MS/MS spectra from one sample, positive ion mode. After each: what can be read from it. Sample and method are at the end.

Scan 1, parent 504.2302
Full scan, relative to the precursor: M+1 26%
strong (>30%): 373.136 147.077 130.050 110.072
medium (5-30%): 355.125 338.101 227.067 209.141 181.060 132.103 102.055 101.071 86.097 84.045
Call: Likely formula C20H33N5O10 ([M+H]+, ion C20H34N5O10+). It comes off at 1.8 min. Energy setting: 32.
Fragment ions: 84.045: C4H6NO+; 86.097: C5H12N+; 101.071: C4H9N2O+; 102.055: C4H8NO2+; 110.072: C5H8N3+; 130.050: C5H8NO3+; 132.103: C6H14NO2+; 147.077: C5H11N2O3+; 181.060: C8H9N2O3+; 209.141: C12H19NO2+•; 227.067: C9H11N2O5+; 355.125: C14H19N4O7+; 373.136: C14H21N4O8+

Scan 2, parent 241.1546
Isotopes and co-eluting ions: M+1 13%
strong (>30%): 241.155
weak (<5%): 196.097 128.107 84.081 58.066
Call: Composition C12H21N2O3+; not identified further. It comes off at 1.8 min. Energy setting: 32.
Fragment ions: 58.066: C3H8N+; 84.081: C5H10N+; 128.107: C7H14NO+; 196.097: C10H14NO3+; 241.155: precursor

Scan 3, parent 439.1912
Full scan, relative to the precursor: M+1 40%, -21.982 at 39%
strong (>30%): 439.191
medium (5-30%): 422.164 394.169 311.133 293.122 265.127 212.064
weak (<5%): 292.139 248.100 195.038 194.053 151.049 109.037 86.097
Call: Likely formula C16H28N6O7 ([M+Na]+, ion C16H28N6NaO7+). Likely class: Polypeptides. Another ion of the same compound would help confirm this. It comes off at 1.8 min. Energy setting: 32.
Fragment ions: 86.097: C5H12N+; 109.037: C3H6N2NaO+; 194.053: C6H9N3NaO3+; 212.064: C6H11N3NaO4+; 248.100: C7H14N5O5+; 265.127: C10H18N4NaO3+; 311.133: C11H20N4NaO5+; 394.169: C15H25N5NaO6+; 422.164: C16H25N5NaO7+; 439.191: precursor

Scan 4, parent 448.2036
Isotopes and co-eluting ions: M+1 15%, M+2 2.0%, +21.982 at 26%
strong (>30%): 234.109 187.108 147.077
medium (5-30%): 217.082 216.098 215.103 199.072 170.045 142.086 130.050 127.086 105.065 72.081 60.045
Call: Likely formula C17H29N5O9 ([M+H]+, ion C17H30N5O9+). Likely class: Polypeptides. It comes off at 1.8 min. Energy setting: 32.
Ranked candidates for C17H29N5O9 [M+H]+: CC(C)C(NC(=O)C(N)CC(=O)O)C(=O)NC(CO)C(=O)NC(CCC(N)=O)C(=O)O (in silico), p=0.18; not listed, p=0.82
Fragment ions: 60.045: C2H6NO+; 72.081: C4H10N+; 105.065: C3H9N2O2+; 127.086: C6H11N2O+; 130.050: C5H8NO3+; 142.086: C7H12NO2+; 147.077: C5H11N2O3+; 170.045: C7H8NO4+; 187.108: C8H15N2O3+; 199.072: C8H11N2O4+; 215.103: C9H15N2O4+; 216.098: C8H14N3O4+; 217.082: C8H13N2O5+; 234.109: C8H16N3O5+

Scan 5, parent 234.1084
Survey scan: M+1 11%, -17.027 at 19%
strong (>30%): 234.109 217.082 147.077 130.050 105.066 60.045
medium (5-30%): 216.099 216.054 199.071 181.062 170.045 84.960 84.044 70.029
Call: Composition C8H16N3O5+; not identified further. Likely class: Carboxylic acids and derivatives. Possibly an in-source product of scan 4. It comes off at 1.8 min. Energy setting: 32.
Fragment ions: 60.045: C2H6NO+; 70.029: C3H4NO+; 84.044: C4H6NO+; 105.066: C3H9N2O2+; 130.050: C5H8NO3+; 147.077: C5H11N2O3+; 170.045: C7H8NO4+; 199.071: C8H11N2O4+; 216.099: C8H14N3O4+; 217.082: C8H13N2O5+; 234.109: precursor

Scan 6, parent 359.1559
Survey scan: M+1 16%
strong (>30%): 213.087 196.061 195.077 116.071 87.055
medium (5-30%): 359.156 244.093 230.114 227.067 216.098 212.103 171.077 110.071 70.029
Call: Likely formula C14H22N4O7 ([M+H]+, ion C14H23N4O7+). It comes off at 1.8 min. Energy setting: 32.
Ranked candidates for C14H22N4O7 [M+H]+: Glu-Asn-Pro, NC(=O)CC(NC(=O)C(N)CCC(=O)O)C(=O)N1CCCC1C(=O)O, p=0.07; NC(=O)CC(NC(=O)CCC(N)C(=O)O)C(=O)N1CCCC1C(=O)O (in silico), p=0.06; not listed, p=0.87
Fragment ions: 70.029: C3H4NO+; 87.055: C3H7N2O+; 110.071: C5H8N3+; 116.071: C5H10NO2+; 171.077: C7H11N2O3+; 195.077: C9H11N2O3+; 196.061: C9H10NO4+; 212.103: C9H14N3O3+; 213.087: C9H13N2O4+; 216.098: C8H14N3O4+; 227.067: C9H11N2O5+; 230.114: C9H16N3O4+; 244.093: C9H14N3O5+; 359.156: precursor

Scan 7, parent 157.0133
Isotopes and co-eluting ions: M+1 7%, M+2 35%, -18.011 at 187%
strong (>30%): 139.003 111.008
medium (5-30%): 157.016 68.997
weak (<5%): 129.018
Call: Likely formula C6H4O5 ([M+H]+, ion C6H5O5+). It comes off at 1.9 min. Energy setting: 32.
Ranked candidates: 2-hydroxy-6-oxopyran-4-carboxylic acid, O=C(O)c1cc(O)oc(=O)c1 as [M+H]+, p=0.10; Citric acid, O=C(O)CC(O)(CC(=O)O)C(=O)O as [M+H-2H2O]+, p=0.08; 4-hydroxy-6-oxopyran-3-carboxylic acid, O=C(O)c1coc(=O)cc1O as [M+H]+, p=0.07; not listed, p=0.75
Fragment ions: 68.997: C3HO2+; 111.008: C5H3O3+

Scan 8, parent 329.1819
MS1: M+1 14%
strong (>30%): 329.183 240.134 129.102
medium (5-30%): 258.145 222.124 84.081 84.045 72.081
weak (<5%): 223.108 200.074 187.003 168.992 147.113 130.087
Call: Composition C14H25N4O5+; not identified further. It comes off at 1.9 min. Energy setting: 32.
Fragment ions: 72.081: C4H10N+; 84.045: C4H6NO+; 84.081: C5H10N+; 129.102: C6H13N2O+; 147.113: C6H15N2O2+; 222.124: C11H16N3O2+; 223.108: C11H15N2O3+; 240.134: C11H18N3O3+; 258.145: C11H20N3O4+; 329.183: precursor

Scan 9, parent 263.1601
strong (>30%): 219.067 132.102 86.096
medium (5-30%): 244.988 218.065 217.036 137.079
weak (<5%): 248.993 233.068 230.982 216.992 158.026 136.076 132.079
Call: Composition C11H23N2O5+; not identified further. Another ion of the same compound would help confirm this. It comes off at 1.9 min. Energy setting: 32.
Fragment ions: 86.096: C5H12N+; 132.102: C6H14NO2+

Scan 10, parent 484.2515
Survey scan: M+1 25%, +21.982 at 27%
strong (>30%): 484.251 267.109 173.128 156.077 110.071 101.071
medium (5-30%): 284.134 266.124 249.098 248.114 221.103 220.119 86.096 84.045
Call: Likely formula C20H33N7O7 ([M+H]+, ion C20H34N7O7+). Likely class: Polypeptides. It comes off at 1.9 min. Energy setting: 32.
Fragment ions: 84.045: C4H6NO+; 86.096: C5H12N+; 101.071: C4H9N2O+; 110.071: C5H8N3+; 156.077: C6H10N3O2+; 173.128: C8H17N2O2+; 220.119: C10H14N5O+; 267.109: C11H15N4O4+; 484.251: precursor

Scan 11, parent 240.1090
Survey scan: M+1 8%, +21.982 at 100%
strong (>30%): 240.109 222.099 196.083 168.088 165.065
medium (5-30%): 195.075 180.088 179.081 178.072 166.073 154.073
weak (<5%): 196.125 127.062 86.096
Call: C9H13N5O3, seen as [M+H]+. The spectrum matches Dihydrobiopterin, CC(O)C(O)C1=Nc2c([nH]c(N)nc2=O)NC1 (MSI level 2). Belongs to Organoheterocyclic compounds > Pteridines and derivatives. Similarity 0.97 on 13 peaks. It comes off at 1.9 min. Energy setting: 32.
Fragment ions: 127.062: C4H7N4O+; 154.073: C5H8N5O+; 165.065: C6H7N5O+•; 166.073: C6H8N5O+; 168.088: C6H10N5O+; 178.072: C7H8N5O+; 180.088: C7H10N5O+; 196.083: C7H10N5O2+; 222.099: C9H12N5O2+; 240.109: precursor

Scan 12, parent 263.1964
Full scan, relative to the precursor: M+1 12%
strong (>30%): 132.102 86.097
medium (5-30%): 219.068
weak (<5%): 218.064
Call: Composition C12H27N2O4+; not identified further. Likely class: Carboxylic acids and derivatives. It comes off at 1.9 min. Energy setting: 32.
Fragment ions: 86.097: C5H12N+; 132.102: C6H14NO2+

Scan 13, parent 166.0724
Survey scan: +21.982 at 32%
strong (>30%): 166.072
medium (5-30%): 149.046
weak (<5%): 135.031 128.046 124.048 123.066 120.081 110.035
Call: Composition C6H8N5O+; not identified further. Likely class: Imidazopyrimidines. Possibly formed in the source. It comes off at 1.9 min. Energy setting: 32.
Fragment ions: 110.035: C4H4N3O+; 135.031: C5H3N4O+; 149.046: C6H5N4O+; 166.072: precursor

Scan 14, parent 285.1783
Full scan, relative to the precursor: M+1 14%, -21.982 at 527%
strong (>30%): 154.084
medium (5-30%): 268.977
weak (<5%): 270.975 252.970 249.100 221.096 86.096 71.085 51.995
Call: Composition C12H26N2NaO4+; not identified further. Likely class: Carboxylic acids and derivatives. It comes off at 1.9 min. Energy setting: 32.
Fragment ions: 154.084: C6H13NNaO2+

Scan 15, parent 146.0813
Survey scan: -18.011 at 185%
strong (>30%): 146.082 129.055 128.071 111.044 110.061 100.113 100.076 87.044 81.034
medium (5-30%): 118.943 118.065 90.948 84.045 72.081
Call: Composition C6H12NO3+; not identified further. It comes off at 1.9 min. Energy setting: 32.
Fragment ions: 72.081: C4H10N+; 81.034: C5H5O+; 84.045: C4H6NO+; 87.044: C4H7O2+; 100.076: C5H10NO+; 110.061: C6H8NO+; 111.044: C6H7O2+; 128.071: C6H10NO2+; 129.055: C6H9O3+; 146.082: precursor

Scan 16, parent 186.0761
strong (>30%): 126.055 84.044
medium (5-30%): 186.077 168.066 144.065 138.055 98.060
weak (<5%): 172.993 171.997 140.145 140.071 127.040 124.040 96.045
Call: Composition C8H12NO4+; not identified further. It comes off at 2.0 min. Energy setting: 32.
Fragment ions: 84.044: C4H6NO+; 98.060: C5H8NO+; 126.055: C6H8NO2+; 138.055: C7H8NO2+; 144.065: C6H10NO3+; 168.066: C8H10NO3+; 186.077: precursor

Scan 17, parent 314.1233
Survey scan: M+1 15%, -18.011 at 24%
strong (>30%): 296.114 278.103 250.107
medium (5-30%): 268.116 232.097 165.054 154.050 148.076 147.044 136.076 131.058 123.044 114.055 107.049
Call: Likely formula C14H19NO7 ([M+H]+, ion C14H20NO7+). Likely class: Carboxylic acids and derivatives. It comes off at 2.0 min. Energy setting: 32.
Ranked candidates for C14H19NO7 [M+H]+: O=C(O)C(Cc1ccc(O)cc1)NCC1(O)OCC(O)C1O (in silico), p=0.10; O=C(O)C(Cc1ccc(O)cc1)NCC(=O)C(O)C(O)CO (in silico), p=0.07; not listed, p=0.83
Fragment ions: 107.049: C7H7O+; 114.055: C5H8NO2+; 123.044: C7H7O2+; 136.076: C8H10NO+; 147.044: C9H7O2+; 148.076: C9H10NO+; 154.050: C7H8NO3+; 165.054: C9H9O3+; 232.097: C13H14NO3+; 250.107: C13H16NO4+; 278.103: C14H16NO5+; 296.114: C14H18NO6+

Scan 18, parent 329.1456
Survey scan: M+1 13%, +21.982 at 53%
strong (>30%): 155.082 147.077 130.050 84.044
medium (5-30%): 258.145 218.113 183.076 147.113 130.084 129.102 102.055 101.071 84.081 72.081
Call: Composition C13H21N4O6+; not identified further. Likely class: Polypeptides. It comes off at 2.0 min. Energy setting: 32.
Ranked candidates: CC(NC(=O)C1CCC(=O)N1)C(=O)NC(CCC(N)=O)C(=O)O as [M+H]+ (in silico), p=0.08; Glu-Ala-Gln, CC(NC(=O)C(N)CCC(=O)O)C(=O)NC(CCC(N)=O)C(=O)O as [M+H-H2O]+, p=0.07; not listed, p=0.85
Fragment ions: 72.081: C4H10N+; 84.044: C4H6NO+; 84.081: C5H10N+; 101.071: C4H9N2O+; 102.055: C4H8NO2+; 129.102: C6H13N2O+; 130.050: C5H8NO3+; 147.077: C5H11N2O3+; 147.113: C6H15N2O2+; 155.082: C7H11N2O2+; 183.076: C8H11N2O3+; 218.113: C8H16N3O4+; 258.145: C11H20N3O4+

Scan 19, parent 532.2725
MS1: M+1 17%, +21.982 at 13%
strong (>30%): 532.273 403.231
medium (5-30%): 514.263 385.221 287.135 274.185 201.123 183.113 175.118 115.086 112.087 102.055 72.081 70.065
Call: Likely formula C21H37N7O9 ([M+H]+, ion C21H38N7O9+). Likely class: Polypeptides. It comes off at 2.1 min. Energy setting: 32.
Ranked candidates for C21H37N7O9 [M+H]+: CC(C)C(NC(=O)C(N)CCC(=O)O)C(=O)NC(CCCNC(=N)N)C(=O)NC(CCC(=O)O)C(=O)O (in silico), p=0.11; not listed, p=0.89
Fragment ions: 70.065: C4H8N+; 72.081: C4H10N+; 102.055: C4H8NO2+; 112.087: C5H10N3+; 115.086: C5H11N2O+; 175.118: C6H15N4O2+; 183.113: C9H15N2O2+; 201.123: C9H17N2O3+; 385.221: C16H29N6O5+; 403.231: C16H31N6O6+; 514.263: C21H36N7O8+; 532.273: precursor

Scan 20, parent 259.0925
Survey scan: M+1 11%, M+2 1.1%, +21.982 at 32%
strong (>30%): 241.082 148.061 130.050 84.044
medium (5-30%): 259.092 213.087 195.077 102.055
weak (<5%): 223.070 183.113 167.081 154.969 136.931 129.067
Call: Composition C10H15N2O6+; not identified further. Likely class: Carboxylic acids and derivatives. It comes off at 2.1 min. Energy setting: 32.
Fragment ions: 84.044: C4H6NO+; 102.055: C4H8NO2+; 130.050: C5H8NO3+; 148.061: C5H10NO4+; 167.081: C8H11N2O2+; 195.077: C9H11N2O3+; 213.087: C9H13N2O4+; 241.082: C10H13N2O5+; 259.092: precursor

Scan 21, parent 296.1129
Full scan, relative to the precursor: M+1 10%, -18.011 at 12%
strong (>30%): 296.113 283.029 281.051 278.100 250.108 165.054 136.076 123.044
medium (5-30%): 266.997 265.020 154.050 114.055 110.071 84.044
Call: Likely formula C14H17NO6 ([M+H]+, ion C14H18NO6+). Likely class: Carboxylic acids and derivatives. It comes off at 2.1 min. Energy setting: 32.
Fragment ions: 84.044: C4H6NO+; 114.055: C5H8NO2+; 123.044: C7H7O2+; 136.076: C8H10NO+; 154.050: C7H8NO3+; 165.054: C9H9O3+; 250.108: C13H16NO4+; 296.113: precursor

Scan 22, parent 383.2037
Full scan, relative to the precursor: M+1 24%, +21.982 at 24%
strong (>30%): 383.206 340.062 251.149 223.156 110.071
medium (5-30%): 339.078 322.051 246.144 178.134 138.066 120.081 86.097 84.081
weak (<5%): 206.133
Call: Likely formula C16H26N6O5 ([M+H]+, ion C16H27N6O5+). Likely class: Polypeptides. It comes off at 2.1 min. Energy setting: 32.
Fragment ions: 84.081: C5H10N+; 86.097: C5H12N+; 110.071: C5H8N3+; 120.081: C8H10N+; 138.066: C6H8N3O+; 178.134: C10H16N3+; 223.156: C11H19N4O+; 246.144: C10H20N3O4+; 383.206: precursor

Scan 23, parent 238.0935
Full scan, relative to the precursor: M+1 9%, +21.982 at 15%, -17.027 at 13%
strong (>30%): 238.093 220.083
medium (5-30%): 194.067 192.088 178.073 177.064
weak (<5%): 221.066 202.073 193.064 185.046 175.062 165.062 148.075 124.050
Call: [M+H]+ of Biopterin (C9H11N5O3); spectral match. CC(O)C(O)c1cnc2[nH]c(=N)nc(O)c2n1. Class: Organoheterocyclic compounds > Pteridines and derivatives. It comes off at 2.1 min. Energy setting: 32.
Fragment ions: 124.050: C5H6N3O+; 175.062: C8H7N4O+; 177.064: C7H7N5O+•; 178.073: C7H8N5O+; 185.046: C9H5N4O+; 192.088: C8H10N5O+; 194.067: C7H8N5O2+; 202.073: C9H8N5O+; 220.083: C9H10N5O2+; 238.093: precursor

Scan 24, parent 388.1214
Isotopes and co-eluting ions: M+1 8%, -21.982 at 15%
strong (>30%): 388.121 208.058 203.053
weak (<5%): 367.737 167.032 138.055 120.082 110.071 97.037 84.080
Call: Likely formula C14H23NO10 ([M+Na]+, ion C14H23NNaO10+). Likely class: Organooxygen compounds. It comes off at 2.1 min. Energy setting: 32.
Fragment ions: 203.053: C6H12NaO6+; 208.058: C8H11NNaO4+; 388.121: precursor

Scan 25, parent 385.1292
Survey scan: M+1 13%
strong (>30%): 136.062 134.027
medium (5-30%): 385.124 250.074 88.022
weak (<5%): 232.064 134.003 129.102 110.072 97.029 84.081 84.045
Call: Neutral formula C14H20N6O5S ([M+H]+); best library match S-adenosylhomocysteine, SMILES Nc1ncnc2c1ncn2C1OC(CSCCC(N)C(=O)O)C(O)C1O. (Nucleosides, nucleotides, and analogues / 5-deoxyribonucleosides). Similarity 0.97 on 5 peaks. It comes off at 2.1 min. Energy setting: 32.
Fragment ions: 88.022: C3H6NS+; 97.029: C5H5O2+; 134.027: C4H8NO2S+; 136.062: C5H6N5+ protonated adenine; 232.064: C9H14NO4S+; 250.074: C9H16NO5S+

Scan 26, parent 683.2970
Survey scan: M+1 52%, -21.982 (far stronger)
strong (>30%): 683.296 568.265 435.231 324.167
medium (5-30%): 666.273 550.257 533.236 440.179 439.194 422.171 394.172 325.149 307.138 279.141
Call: Likely formula C26H44N8O12 ([M+Na]+, ion C26H44N8NaO12+). Likely class: Carboxylic acids and derivatives. It comes off at 2.2 min. Energy setting: 32.
Fragment ions: 279.141: C8H19N6O5+; 422.171: C23H24N3O5+; 666.273: C26H41N7NaO12+; 683.296: precursor

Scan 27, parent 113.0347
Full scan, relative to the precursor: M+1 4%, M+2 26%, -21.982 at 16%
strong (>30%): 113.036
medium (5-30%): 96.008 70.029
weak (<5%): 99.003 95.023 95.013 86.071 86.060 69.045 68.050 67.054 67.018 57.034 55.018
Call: Likely formula C4H4N2O2 ([M+H]+, ion C4H5N2O2+). Likely class: Diazines. It comes off at 2.2 min. Energy setting: 32.
Ranked candidates for C4H4N2O2 [M+H]+: Uracil, O=c1cc[nH]c(=O)[nH]1, p=0.38; not listed, p=0.62
Fragment ions: 55.018: C3H3O+; 57.034: C3H5O+; 69.045: C3H5N2+; 70.029: C3H4NO+; 95.023: C4H3N2O+; 96.008: C4H2NO2+; 113.036: precursor

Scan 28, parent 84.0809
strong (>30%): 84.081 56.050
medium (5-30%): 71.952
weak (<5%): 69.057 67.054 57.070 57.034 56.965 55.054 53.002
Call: Composition C5H10N+; not identified further. It comes off at 2.2 min. Energy setting: 32.
Ranked candidates: Prolinol, OCC1CCCN1 as [M+H-H2O]+, p=0.06; piperidin-3-ol, OC1CCCNC1 as [M+H-H2O]+, p=0.06; Tetrahydropyridine, C1=CNCCC1 as [M+H]+, p=0.05; not listed, p=0.83
Fragment ions: 55.054: C4H7+; 56.050: C3H6N+; 57.070: C4H9+; 67.054: C5H7+; 84.081: precursor

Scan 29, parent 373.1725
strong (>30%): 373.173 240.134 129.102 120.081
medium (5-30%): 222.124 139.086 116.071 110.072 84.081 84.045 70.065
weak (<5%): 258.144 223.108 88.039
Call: Composition C15H25N4O7+; not identified further. It comes off at 2.2 min. Energy setting: 32.
Ranked candidates: Glu-Lys-Asp, NCCCCC(NC(=O)C(N)CCC(=O)O)C(=O)NC(CC(=O)O)C(=O)O as [M+H-H2O]+, p=0.18; NCCCCC(NC(=O)C1CCC(=O)N1)C(=O)NC(CC(=O)O)C(=O)O as [M+H]+ (in silico), p=0.05; not listed, p=0.77
Fragment ions: 70.065: C4H8N+; 84.045: C4H6NO+; 84.081: C5H10N+; 110.072: C5H8N3+; 116.071: C5H10NO2+; 120.081: C8H10N+; 129.102: C6H13N2O+; 139.086: C7H11N2O+; 222.124: C11H16N3O2+; 223.108: C11H15N2O3+; 240.134: C11H18N3O3+; 373.173: precursor

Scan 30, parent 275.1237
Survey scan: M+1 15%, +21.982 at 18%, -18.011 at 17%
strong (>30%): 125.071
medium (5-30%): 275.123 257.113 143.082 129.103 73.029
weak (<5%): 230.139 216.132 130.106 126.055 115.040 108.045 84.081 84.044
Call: Likely formula C11H18N2O6 ([M+H]+, ion C11H19N2O6+). It comes off at 2.2 min. Energy setting: 32.
Fragment ions: 73.029: C3H5O2+; 108.045: C6H6NO+; 125.071: C6H9N2O+; 129.103: C6H13N2O+; 143.082: C6H11N2O2+; 257.113: C11H17N2O5+; 275.123: precursor

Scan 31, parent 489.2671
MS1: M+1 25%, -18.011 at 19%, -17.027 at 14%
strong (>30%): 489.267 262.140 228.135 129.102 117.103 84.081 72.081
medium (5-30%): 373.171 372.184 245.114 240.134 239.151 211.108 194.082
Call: Likely formula C20H36N6O8 ([M+H]+, ion C20H37N6O8+). Likely class: Carboxylic acids and derivatives. It comes off at 2.2 min. Energy setting: 32.
Ranked candidates for C20H36N6O8 [M+H]+: CC(C)C(N)C(=O)NC(CCC(N)=O)C(=O)NC(CCCCN)C(=O)NC(CC(=O)O)C(=O)O (in silico), p=0.17; not listed, p=0.83
Fragment ions: 72.081: C4H10N+; 84.081: C5H10N+; 117.103: C5H13N2O+; 129.102: C6H13N2O+; 194.082: C10H12NO3+; 211.108: C10H15N2O3+; 228.135: C10H18N3O3+; 239.151: C11H19N4O2+; 240.134: C11H18N3O3+; 245.114: C10H17N2O5+; 262.140: C10H20N3O5+; 489.267: precursor

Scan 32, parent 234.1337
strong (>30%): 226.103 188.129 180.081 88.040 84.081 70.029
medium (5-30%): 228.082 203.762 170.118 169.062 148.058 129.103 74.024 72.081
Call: Likely formula C10H19NO5 ([M+H]+, ion C10H20NO5+). Likely class: Carboxylic acids and derivatives. It comes off at 2.2 min. Energy setting: 32.
Fragment ions: 70.029: C3H4NO+; 72.081: C4H10N+; 74.024: C2H4NO2+; 84.081: C5H10N+; 88.040: C3H6NO2+; 170.118: C9H16NO2+; 188.129: C9H18NO3+

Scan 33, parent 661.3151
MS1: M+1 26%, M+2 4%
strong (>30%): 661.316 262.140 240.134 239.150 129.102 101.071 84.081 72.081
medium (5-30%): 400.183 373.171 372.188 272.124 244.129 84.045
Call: Likely formula C26H44N8O12 ([M+H]+, ion C26H45N8O12+). Likely class: Carboxylic acids and derivatives. It comes off at 2.2 min. Energy setting: 32.
Ranked candidates for C26H44N8O12 [M+H]+: CC(C)C(NC(=O)CNC(=O)C(N)CC(=O)O)C(=O)NC(CCC(N)=O)C(=O)NC(CCCCN)C(=O)NC(CC(=O)O)C(=O)O (in silico), p=0.11; not listed, p=0.89
Fragment ions: 72.081: C4H10N+; 84.045: C4H6NO+; 84.081: C5H10N+; 101.071: C4H9N2O+; 129.102: C6H13N2O+; 239.150: C11H19N4O2+; 240.134: C11H18N3O3+; 244.129: C10H18N3O4+; 262.140: C10H20N3O5+; 272.124: C11H18N3O5+; 400.183: C16H26N5O7+; 661.316: precursor

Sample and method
Acquired on: Thermo Q Exactive HF-X Orbitrap
Preparation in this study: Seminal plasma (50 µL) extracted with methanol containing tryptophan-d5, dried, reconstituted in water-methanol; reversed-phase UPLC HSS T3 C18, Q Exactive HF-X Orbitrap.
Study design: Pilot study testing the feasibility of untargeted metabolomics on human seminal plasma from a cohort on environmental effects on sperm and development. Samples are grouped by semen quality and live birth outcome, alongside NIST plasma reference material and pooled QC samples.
Run type: pooled QC
Sample: chromatography: Reversed phase; Acquity UPLC HSS T3 C18 (100 x 2.1mm, 1.8um); material: Seminal plasma
Title: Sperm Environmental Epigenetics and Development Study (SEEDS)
